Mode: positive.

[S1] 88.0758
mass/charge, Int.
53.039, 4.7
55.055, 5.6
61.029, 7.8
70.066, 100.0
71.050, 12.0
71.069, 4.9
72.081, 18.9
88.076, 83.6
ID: Composition C4H10NO+; not identified further. Retention time: 3.1 min.
Peak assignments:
53.039: C4H5+
70.066: C4H8N+
71.050: C4H7O+
88.076: precursor

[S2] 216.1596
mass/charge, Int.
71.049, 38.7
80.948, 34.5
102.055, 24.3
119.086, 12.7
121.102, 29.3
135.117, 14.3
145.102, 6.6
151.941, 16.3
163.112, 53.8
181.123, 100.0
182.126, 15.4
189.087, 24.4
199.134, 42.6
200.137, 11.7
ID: Composition C11H22NO3+; not identified further. Retention time: 3.2 min.
Peak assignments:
71.049: C4H7O+
119.086: C9H11+
121.102: C9H13+
135.117: C10H15+
145.102: C11H13+
163.112: C11H15O+
181.123: C11H17O2+
199.134: C11H19O3+

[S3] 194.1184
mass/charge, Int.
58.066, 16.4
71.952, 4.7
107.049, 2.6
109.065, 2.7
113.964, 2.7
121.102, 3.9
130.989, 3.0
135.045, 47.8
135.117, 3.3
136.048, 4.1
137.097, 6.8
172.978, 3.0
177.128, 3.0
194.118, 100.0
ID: Composition C11H16NO2+; not identified further. Retention time: 3.3 min.
Peak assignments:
58.066: C3H8N+
107.049: C7H7O+
109.065: C7H9O+
121.102: C9H13+
135.045: C8H7O2+
135.117: C10H15+
137.097: C9H13O+
194.118: precursor
Candidates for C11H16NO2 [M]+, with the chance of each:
(4-carboxyphenyl)methyl-trimethylazanium, C[N+](C)(C)Cc1ccc(C(=O)O)cc1: 0.30
not listed: 0.70

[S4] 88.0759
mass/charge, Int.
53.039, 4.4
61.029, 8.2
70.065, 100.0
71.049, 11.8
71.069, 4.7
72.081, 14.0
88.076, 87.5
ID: Composition C4H10NO+; not identified further. Retention time: 3.3 min.
Peak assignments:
53.039: C4H5+
70.065: C4H8N+
71.049: C4H7O+
88.076: precursor

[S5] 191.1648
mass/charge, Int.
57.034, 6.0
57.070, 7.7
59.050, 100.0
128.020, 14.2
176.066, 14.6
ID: Likely formula C10H22O3 ([M+H]+, ion C10H23O3+). Class: Organooxygen compounds. Retention time: 3.3 min.
Peak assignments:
57.034: C3H5O+
57.070: C4H9+
59.050: C3H7O+
Candidates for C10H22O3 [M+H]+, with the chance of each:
1-(1-butoxypropan-2-yloxy)propan-2-ol, CCCCOCC(C)OCC(C)O: 0.21
3-(3-butoxypropoxy)propan-1-ol, CCCCOCCCOCCCO (in silico): 0.05
2-(2-butoxypropoxy)propan-1-ol, CCCCOC(C)COC(C)CO: 0.04
not listed: 0.70

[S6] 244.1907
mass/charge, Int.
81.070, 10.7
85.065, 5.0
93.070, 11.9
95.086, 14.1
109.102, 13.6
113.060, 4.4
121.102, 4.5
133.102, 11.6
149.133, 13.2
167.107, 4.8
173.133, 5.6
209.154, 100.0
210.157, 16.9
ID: Composition C13H26NO3+; not identified further. Retention time: 3.4 min.
Peak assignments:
81.070: C6H9+
85.065: C5H9O+
93.070: C7H9+
95.086: C7H11+
109.102: C8H13+
113.060: C6H9O2+
121.102: C9H13+
133.102: C10H13+
149.133: C11H17+
167.107: C10H15O2+
173.133: C13H17+
209.154: C13H21O2+

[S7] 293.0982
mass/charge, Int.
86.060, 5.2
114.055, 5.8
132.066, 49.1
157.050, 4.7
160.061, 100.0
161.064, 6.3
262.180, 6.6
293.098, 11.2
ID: [M+H]+, C10H16N2O8, O=C(O)CN(CCN(CC(=O)O)CC(=O)O)CC(=O)O, EDTA [level 2] No standard was run, so an isomer is possible. (Carboxylic acids and derivatives). Retention time: 3.4 min.
Peak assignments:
86.060: C4H8NO+
114.055: C5H8NO2+
132.066: C5H10NO3+
160.061: C6H10NO4+ (*CCN(CC(=O)O)CC(=O)O)
293.098: precursor

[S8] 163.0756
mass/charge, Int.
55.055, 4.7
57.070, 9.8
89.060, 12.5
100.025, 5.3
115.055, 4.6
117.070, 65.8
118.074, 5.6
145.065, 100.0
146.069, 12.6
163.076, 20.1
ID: Likely formula C10H10O2 ([M+H]+, ion C10H11O2+). Retention time: 3.5 min.
Peak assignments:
55.055: C4H7+
115.055: C9H7+
117.070: C9H9+
145.065: C10H9O+
163.076: precursor

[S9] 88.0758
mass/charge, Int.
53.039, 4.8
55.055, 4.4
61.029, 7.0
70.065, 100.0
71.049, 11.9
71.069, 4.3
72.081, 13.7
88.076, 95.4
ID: Composition C4H10NO+; not identified further. Retention time: 3.5 min.
Peak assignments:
53.039: C4H5+
70.065: C4H8N+
71.049: C4H7O+
88.076: precursor

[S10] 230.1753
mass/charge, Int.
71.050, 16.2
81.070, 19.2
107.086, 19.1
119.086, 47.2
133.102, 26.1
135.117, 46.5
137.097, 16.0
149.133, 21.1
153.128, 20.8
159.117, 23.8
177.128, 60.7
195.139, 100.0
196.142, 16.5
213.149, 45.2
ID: Likely formula C12H20O3 ([M+NH4]+, ion C12H24NO3+). Retention time: 3.5 min.
Peak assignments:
71.050: C4H7O+
81.070: C6H9+
107.086: C8H11+
119.086: C9H11+
133.102: C10H13+
135.117: C10H15+
137.097: C9H13O+
149.133: C11H17+
153.128: C10H17O+
159.117: C12H15+
177.128: C12H17O+
195.139: C12H19O2+
213.149: C12H21O3+

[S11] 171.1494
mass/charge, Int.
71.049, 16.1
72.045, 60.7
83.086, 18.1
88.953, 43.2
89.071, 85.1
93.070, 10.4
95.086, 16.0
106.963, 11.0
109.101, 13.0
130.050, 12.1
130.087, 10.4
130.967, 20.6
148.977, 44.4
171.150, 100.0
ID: Composition C9H19N2O+; not identified further. Retention time: 3.5 min.
Peak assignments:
71.049: C4H7O+
72.045: C3H6NO+
83.086: C6H11+
89.071: C3H9N2O+
93.070: C7H9+
95.086: C7H11+
109.101: C8H13+
171.150: precursor
Candidates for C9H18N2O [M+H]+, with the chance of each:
3-Cyclohexyl-1,1-dimethylurea, CN(C)C(=O)NC1CCCCC1: 0.37
not listed: 0.63

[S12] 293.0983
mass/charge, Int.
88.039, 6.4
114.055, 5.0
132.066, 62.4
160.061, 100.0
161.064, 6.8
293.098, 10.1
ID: [M+H]+ of EDTA (C10H16N2O8); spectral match. O=C(O)CN(CCN(CC(=O)O)CC(=O)O)CC(=O)O. (Organic acids and derivatives / Carboxylic acids and derivatives). Retention time: 3.6 min.
Peak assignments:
88.039: C3H6NO2+
114.055: C5H8NO2+
132.066: C5H10NO3+
160.061: C6H10NO4+ (*CCN(CC(=O)O)CC(=O)O)
293.098: precursor

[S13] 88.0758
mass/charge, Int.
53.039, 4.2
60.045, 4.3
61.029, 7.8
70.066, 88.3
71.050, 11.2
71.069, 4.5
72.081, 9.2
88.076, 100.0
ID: Likely formula C4H9NO ([M+H]+, ion C4H10NO+). Retention time: 3.7 min.
Peak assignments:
53.039: C4H5+
60.045: C2H6NO+
70.066: C4H8N+
71.050: C4H7O+
88.076: precursor
Candidates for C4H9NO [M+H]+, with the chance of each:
Isobutyramide, CC(C)C(N)=O: 0.38
3-aminobutan-2-one, CC(=O)C(C)N: 0.05
not listed: 0.57

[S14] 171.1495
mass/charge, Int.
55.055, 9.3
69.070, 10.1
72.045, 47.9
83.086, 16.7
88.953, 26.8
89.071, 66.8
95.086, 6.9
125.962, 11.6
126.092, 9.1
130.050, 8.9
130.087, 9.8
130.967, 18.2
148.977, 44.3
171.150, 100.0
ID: Composition C9H19N2O+; not identified further. Retention time: 3.7 min.
Peak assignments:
55.055: C4H7+
69.070: C5H9+
72.045: C3H6NO+
83.086: C6H11+
89.071: C3H9N2O+
95.086: C7H11+
126.092: C7H12NO+
171.150: precursor
Candidates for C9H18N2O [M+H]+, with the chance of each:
3-Cyclohexyl-1,1-dimethylurea, CN(C)C(=O)NC1CCCCC1: 0.38
not listed: 0.62

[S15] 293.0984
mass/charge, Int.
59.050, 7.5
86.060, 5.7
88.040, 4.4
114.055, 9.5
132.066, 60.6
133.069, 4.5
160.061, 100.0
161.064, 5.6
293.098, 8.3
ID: EDTA, C10H16N2O8, [M+H]+, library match (level 2). SMILES N(CCN(CC(=O)O)CC(=O)O)(CC(=O)O)CC(=O)O A positional isomer or stereoisomer could give the same spectrum. Class: Organic acids and derivatives > Carboxylic acids and derivatives. Retention time: 3.8 min.
Peak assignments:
86.060: C4H8NO+
88.040: C3H6NO2+
114.055: C5H8NO2+
132.066: C5H10NO3+
160.061: C6H10NO4+ (*CCN(CC(=O)O)CC(=O)O)
293.098: precursor

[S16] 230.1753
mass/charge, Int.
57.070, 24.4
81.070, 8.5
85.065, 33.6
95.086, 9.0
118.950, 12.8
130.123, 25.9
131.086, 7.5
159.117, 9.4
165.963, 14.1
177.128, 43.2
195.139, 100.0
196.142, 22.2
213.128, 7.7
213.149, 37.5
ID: Composition C12H24NO3+; not identified further. Retention time: 3.8 min.
Peak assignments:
57.070: C4H9+
81.070: C6H9+
85.065: C5H9O+
95.086: C7H11+
131.086: C10H11+
159.117: C12H15+
177.128: C12H17O+
195.139: C12H19O2+
213.149: C12H21O3+

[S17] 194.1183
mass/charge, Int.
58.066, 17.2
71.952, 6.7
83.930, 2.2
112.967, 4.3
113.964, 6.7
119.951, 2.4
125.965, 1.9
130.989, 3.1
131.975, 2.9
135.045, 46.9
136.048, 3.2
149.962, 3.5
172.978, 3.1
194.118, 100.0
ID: Composition C11H16NO2+; not identified further. Retention time: 3.9 min.
Peak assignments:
58.066: C3H8N+
135.045: C8H7O2+
194.118: precursor

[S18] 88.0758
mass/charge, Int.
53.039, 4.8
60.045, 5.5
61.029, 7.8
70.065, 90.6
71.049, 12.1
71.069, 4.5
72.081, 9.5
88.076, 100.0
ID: Likely formula C4H9NO ([M+H]+, ion C4H10NO+). Retention time: 3.9 min.
Peak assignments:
53.039: C4H5+
60.045: C2H6NO+
70.065: C4H8N+
71.049: C4H7O+
88.076: precursor
Candidates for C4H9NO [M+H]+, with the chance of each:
Isobutyramide, CC(C)C(N)=O: 0.38
3-aminobutan-2-one, CC(=O)C(C)N: 0.05
not listed: 0.57

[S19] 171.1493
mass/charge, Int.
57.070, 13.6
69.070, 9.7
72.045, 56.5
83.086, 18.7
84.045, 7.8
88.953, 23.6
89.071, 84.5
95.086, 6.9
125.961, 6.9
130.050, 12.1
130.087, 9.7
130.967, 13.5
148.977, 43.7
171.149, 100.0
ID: Composition C9H19N2O+; not identified further. Retention time: 3.9 min.
Peak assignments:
57.070: C4H9+
69.070: C5H9+
72.045: C3H6NO+
83.086: C6H11+
84.045: C4H6NO+
89.071: C3H9N2O+
95.086: C7H11+
171.149: precursor
Candidates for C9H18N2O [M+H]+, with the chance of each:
3-Cyclohexyl-1,1-dimethylurea, CN(C)C(=O)NC1CCCCC1: 0.38
not listed: 0.62

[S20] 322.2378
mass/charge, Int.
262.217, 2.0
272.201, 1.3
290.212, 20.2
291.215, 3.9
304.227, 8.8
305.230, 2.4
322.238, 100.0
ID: Likely formula C19H31NO3 ([M+H]+, ion C19H32NO3+). Retention time: 4.0 min.
Peak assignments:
262.217: C17H28NO+
272.201: C18H26NO+
290.212: C18H28NO2+
304.227: C19H30NO2+
322.238: precursor
Candidates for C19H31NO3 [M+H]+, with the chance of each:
Penicolinate D, COC(=O)c1ccc(CCCCCCCCCCC(C)O)cn1: 0.10
CCCCCCCCC1CCC(O)c2[nH]c(C)c(OC)c(=O)c21: 0.03
not listed: 0.87

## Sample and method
Sample origin: Mus musculus
Mass spectrometer: Q Exactive
Run details: material: blood plasma; time: 10 weeks
Data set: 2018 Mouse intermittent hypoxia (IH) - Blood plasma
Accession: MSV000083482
